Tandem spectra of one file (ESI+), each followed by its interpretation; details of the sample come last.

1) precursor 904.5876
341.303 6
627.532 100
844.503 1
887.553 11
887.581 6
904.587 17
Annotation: Fragments are those of a phosphatidylinositol. Mass fits PI 38:4, C47H83O13P, as [M+NH4]+. RT = 6.0 min.
Assigned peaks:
- 341.303 C21H41O3+
- 627.532 C41H71O4+
- 904.587 precursor

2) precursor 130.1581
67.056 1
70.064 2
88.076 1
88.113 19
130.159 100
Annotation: Ion formula C8H20N+; adduct and structure open. RT = 1.1 min.
Assigned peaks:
- 88.113 C5H14N+ (C3H6 lost)
- 130.159 precursor

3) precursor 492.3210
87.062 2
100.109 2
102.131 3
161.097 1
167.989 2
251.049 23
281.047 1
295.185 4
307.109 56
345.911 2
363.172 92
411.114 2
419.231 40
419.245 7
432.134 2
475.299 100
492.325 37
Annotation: Likely formula C28H43O4P ([M+NH4]+, ion C28H47NO4P+). Class: Organic phosphoric acids and derivatives. RT = 2.3 min.
Ranked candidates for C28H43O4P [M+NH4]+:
- bis(2,4-ditert-butylphenyl) hydrogen phosphate, CC(C)(C)c1ccc(OP(=O)(O)Oc2ccc(C(C)(C)C)cc2C(C)(C)C)c(C(C)(C)C)c1, p=0.43
- not listed, p=0.57
Assigned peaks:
- 307.109 C16H20O4P+ (C12H27N lost)
- 363.172 C20H28O4P+ (C8H19N lost)
- 475.299 C28H44O4P+ (NH3 lost)
- 492.325 precursor

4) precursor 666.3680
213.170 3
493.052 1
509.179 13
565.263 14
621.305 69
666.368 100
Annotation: C39H46F2N7O+ fits the precursor and fragments; [M+H]+ of C39H45F2N7O. Structure not assigned. RT = 4.8 min.
Assigned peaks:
- 565.263 C34H33F2N5O+•
- 666.368 precursor

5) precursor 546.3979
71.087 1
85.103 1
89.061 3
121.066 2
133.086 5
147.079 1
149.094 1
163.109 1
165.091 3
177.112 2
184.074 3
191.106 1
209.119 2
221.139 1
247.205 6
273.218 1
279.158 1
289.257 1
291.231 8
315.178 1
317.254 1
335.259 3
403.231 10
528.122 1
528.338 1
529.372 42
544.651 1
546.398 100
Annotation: Likely formula C29H52O8 ([M+NH4]+, ion C29H56NO8+). Class: Benzene and substituted derivatives. RT = 1.5 min.
Ranked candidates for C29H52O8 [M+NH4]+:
- CCCCCCC(C)(C)c1ccc(OCCOCCOCCOCCOCCOCCOCCO)cc1, p=0.31
- CCCCCCCCCc1ccc(OCCOCCOCCOCCOCCOCCOCCO)cc1, p=0.15
- CCC(C)CCC(CC)c1ccc(OCCOCCOCCOCCOCCOCCOCCO)cc1, p=0.05
- CC(C)CCCCCCc1ccc(OCCOCCOCCOCCOCCOCCOCCO)cc1, p=0.04
- not listed, p=0.45
Assigned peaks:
- 121.066 C8H9O+
- 165.091 C10H13O2+
- 247.205 C17H27O+
- 291.231 C19H31O2+
- 403.231 C20H35O8+ (C9H21N lost)
- 529.372 C29H53O8+ (NH3 lost)
- 546.398 precursor

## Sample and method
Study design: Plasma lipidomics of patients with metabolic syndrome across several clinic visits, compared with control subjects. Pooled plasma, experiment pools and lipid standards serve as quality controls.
Run type: pooled QC
Title: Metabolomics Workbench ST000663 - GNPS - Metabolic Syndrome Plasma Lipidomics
